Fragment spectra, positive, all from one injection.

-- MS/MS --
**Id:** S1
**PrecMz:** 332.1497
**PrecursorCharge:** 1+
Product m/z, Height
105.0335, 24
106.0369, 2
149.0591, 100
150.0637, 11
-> Best structure, with high confidence: Diethylene glycol dibenzoate, O=C(OCCOCCOC(=O)c1ccccc1)c1ccccc1 (C18H18O5, [M+NH4]+). Likely class: Benzene and substituted derivatives. It comes off at 0.7 min.
Ranked candidates for C18H18O5 [M+NH4]+: Diethylene glycol dibenzoate, O=C(OCCOCCOC(=O)c1ccccc1)c1ccccc1: 0.97; none of these: 0.03
Peaks: 105.0335 = C7H5O+ benzoyl; 149.0591 = C9H9O2+ (*CCOC(=O)c1ccccc1)

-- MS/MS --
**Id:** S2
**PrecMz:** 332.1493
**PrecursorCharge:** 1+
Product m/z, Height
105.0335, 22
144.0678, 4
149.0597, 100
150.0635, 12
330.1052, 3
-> Best structure, with high confidence: Diethylene glycol dibenzoate, O=C(OCCOCCOC(=O)c1ccccc1)c1ccccc1 (C18H18O5, [M+NH4]+). Likely class: Benzene and substituted derivatives. It comes off at 0.7 min.
Ranked candidates for C18H18O5 [M+NH4]+: Diethylene glycol dibenzoate, O=C(OCCOCCOC(=O)c1ccccc1)c1ccccc1: 0.97; none of these: 0.03
Peaks: 105.0335 = C7H5O+ benzoyl; 149.0597 = C9H9O2+ (*CCOC(=O)c1ccccc1)

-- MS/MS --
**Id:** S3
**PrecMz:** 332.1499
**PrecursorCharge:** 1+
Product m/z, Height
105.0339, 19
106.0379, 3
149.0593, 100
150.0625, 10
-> Best structure, with high confidence: Diethylene glycol dibenzoate, O=C(OCCOCCOC(=O)c1ccccc1)c1ccccc1 (C18H18O5, [M+NH4]+). Likely class: Benzene and substituted derivatives. It comes off at 1.1 min.
Ranked candidates for C18H18O5 [M+NH4]+: Diethylene glycol dibenzoate, O=C(OCCOCCOC(=O)c1ccccc1)c1ccccc1: 0.97; none of these: 0.03
Peaks: 105.0339 = C7H5O+ benzoyl; 149.0593 = C9H9O2+ (*CCOC(=O)c1ccccc1)

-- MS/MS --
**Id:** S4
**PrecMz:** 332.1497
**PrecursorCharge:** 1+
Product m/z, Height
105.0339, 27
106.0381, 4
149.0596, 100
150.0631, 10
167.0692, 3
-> Best structure, with high confidence: Diethylene glycol dibenzoate, O=C(OCCOCCOC(=O)c1ccccc1)c1ccccc1 (C18H18O5, [M+NH4]+). Likely class: Benzene and substituted derivatives. It comes off at 2.3 min.
Ranked candidates for C18H18O5 [M+NH4]+: Diethylene glycol dibenzoate, O=C(OCCOCCOC(=O)c1ccccc1)c1ccccc1: 0.97; none of these: 0.03
Peaks: 105.0339 = C7H5O+ benzoyl; 149.0596 = C9H9O2+ (*CCOC(=O)c1ccccc1)

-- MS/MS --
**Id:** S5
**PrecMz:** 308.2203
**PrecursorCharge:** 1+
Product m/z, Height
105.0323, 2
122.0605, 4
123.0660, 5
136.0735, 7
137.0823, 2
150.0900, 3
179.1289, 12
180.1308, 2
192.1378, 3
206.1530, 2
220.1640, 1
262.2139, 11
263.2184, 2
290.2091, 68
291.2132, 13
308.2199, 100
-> C18H30NO3+; most likely C18H29NO3 as [M+H]+. No structure assigned. Likely class: Pyridines and derivatives. It comes off at 4.3 min.
Ranked candidates for C18H29NO3 [M+H]+: 1-hydroxy-12-(5-hydroxy-6-methylpyridin-2-yl)dodecan-6-one, Cc1nc(CCCCCCC(=O)CCCCCO)ccc1O: 0.07; CCCCCc1nc(CCCCCCCC(=O)O)ccc1O (in silico): 0.06; none of these: 0.87
Peaks: 122.0605 = C7H8NO+; 192.1378 = C12H18NO+; 262.2139 = C17H28NO+ (CH2O2 lost); 290.2091 = C18H28NO2+ (H2O lost); 308.2199 = C18H30NO3+ precursor

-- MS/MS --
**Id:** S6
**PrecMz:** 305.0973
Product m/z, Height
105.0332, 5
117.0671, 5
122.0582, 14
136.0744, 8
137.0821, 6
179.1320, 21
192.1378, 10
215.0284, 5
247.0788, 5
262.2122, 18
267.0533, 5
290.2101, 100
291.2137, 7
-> No annotation. It comes off at 4.3 min.

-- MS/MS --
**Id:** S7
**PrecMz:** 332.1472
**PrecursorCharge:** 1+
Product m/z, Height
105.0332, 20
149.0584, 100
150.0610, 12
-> Best structure, with high confidence: Diethylene glycol dibenzoate, O=C(OCCOCCOC(=O)c1ccccc1)c1ccccc1 (C18H18O5, [M+NH4]+). Likely class: Benzene and substituted derivatives. It comes off at 4.3 min.
Ranked candidates for C18H18O5 [M+NH4]+: Diethylene glycol dibenzoate, O=C(OCCOCCOC(=O)c1ccccc1)c1ccccc1: 0.97; none of these: 0.03
Peaks: 105.0332 = C7H5O+ benzoyl; 149.0584 = C9H9O2+ (*CCOC(=O)c1ccccc1)

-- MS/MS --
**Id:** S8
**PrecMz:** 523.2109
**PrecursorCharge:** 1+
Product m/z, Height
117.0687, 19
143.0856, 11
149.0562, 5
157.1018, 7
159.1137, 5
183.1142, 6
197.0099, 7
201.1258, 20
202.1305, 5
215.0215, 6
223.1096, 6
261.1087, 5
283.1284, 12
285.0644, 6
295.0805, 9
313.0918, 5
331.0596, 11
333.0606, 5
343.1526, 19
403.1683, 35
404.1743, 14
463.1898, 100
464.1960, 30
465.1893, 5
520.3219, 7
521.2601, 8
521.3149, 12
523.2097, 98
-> C24H36NaO11+; most likely C24H36O11 as [M+Na]+. No structure assigned. It comes off at 5.0 min.
Peaks: 143.0856 = C11H11+; 149.0562 = C7H10NaO2+; 157.1018 = C12H13+; 197.0099 = C8H5O6+; 215.0215 = C8H7O7+; 261.1087 = C13H18NaO4+; 283.1284 = C16H20NaO3+; 285.0644 = C12H13O8+; 333.0606 = C14H14NaO8+; 343.1526 = C18H24NaO5+; 463.1898 = C22H32NaO9+ (C2H4O2 lost)

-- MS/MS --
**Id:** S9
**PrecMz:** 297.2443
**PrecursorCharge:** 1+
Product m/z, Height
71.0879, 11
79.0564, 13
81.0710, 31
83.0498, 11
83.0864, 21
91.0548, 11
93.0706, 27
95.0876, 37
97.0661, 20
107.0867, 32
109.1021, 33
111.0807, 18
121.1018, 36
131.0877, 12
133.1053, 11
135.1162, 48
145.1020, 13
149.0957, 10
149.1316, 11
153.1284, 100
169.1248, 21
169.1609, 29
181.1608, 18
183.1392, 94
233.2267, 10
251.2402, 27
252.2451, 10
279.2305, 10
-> Ion formula C18H33O3+; adduct and structure open. It comes off at 7.1 min.
Peaks: 81.0710 = C6H9+; 83.0498 = C5H7O+; 83.0864 = C6H11+; 91.0548 = C7H7+; 93.0706 = C7H9+; 95.0876 = C7H11+; 97.0661 = C6H9O+; 107.0867 = C8H11+; 109.1021 = C8H13+; 111.0807 = C7H11O+; 121.1018 = C9H13+; 135.1162 = C10H15+; 145.1020 = C11H13+; 149.0957 = C10H13O+; 149.1316 = C11H17+; 153.1284 = C10H17O+; 169.1609 = C11H21O+; 181.1608 = C12H21O+; 183.1392 = C11H19O2+; 233.2267 = C17H29+ (CH2O2 + H2O lost); 251.2402 = C17H31O+ (CH2O2 lost); 279.2305 = C18H31O2+ (H2O lost)

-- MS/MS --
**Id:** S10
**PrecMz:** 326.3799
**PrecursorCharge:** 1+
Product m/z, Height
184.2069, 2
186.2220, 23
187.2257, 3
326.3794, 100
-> [M]+ of C22H48N: Didecyl-dimethylammonium, CCCCCCCCCC[N+](C)(C)CCCCCCCCCC, or an isomer much like it. Likely class: Organonitrogen compounds. It comes off at 7.7 min.
Ranked candidates for C22H48N [M]+: Didecyl-dimethylammonium, CCCCCCCCCC[N+](C)(C)CCCCCCCCCC: 0.96; none of these: 0.04
Peaks: 184.2069 = C12H26N+; 186.2220 = C12H28N+; 326.3794 = C22H48N+ precursor

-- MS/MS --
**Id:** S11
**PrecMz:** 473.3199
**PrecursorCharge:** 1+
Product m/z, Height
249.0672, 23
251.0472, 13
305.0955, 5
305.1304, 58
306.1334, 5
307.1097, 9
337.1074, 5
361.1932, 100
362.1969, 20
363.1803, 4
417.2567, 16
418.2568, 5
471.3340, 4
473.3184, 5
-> C29H46O3P+; most likely C29H45O3P as [M+H]+. No structure assigned. Likely class: Benzene and substituted derivatives. It comes off at 9.3 min.
Ranked candidates for C29H45O3P [M+H]+: CC(C)(C)c1ccc(OP(C)(=O)Oc2ccc(C(C)(C)C)cc2C(C)(C)C)c(C(C)(C)C)c1: 0.25; bis(2,4-ditert-butylphenyl) methyl phosphite, COP(Oc1ccc(C(C)(C)C)cc1C(C)(C)C)Oc1ccc(C(C)(C)C)cc1C(C)(C)C: 0.14; Cc1cc(C(C)(C)C)c(OP(O)Oc2ccc(C(C)(C)C)cc2C(C)(C)C)c(C(C)(C)C)c1: 0.11; none of these: 0.50
Peaks: 249.0672 = C13H14O3P+; 305.1304 = C17H22O3P+; 361.1932 = C21H30O3P+; 417.2567 = C25H38O3P+ (C4H8 lost); 473.3184 = C29H46O3P+ precursor

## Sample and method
Sample origin: Homo sapiens
Acquired on: maXis
Preparation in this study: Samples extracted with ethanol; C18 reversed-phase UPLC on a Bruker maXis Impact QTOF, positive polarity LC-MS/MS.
This injection: material: skin swab; clinical group: healthy late preterm infant; method: C18 RP-UPLC maXis Impact positive mode
Accession: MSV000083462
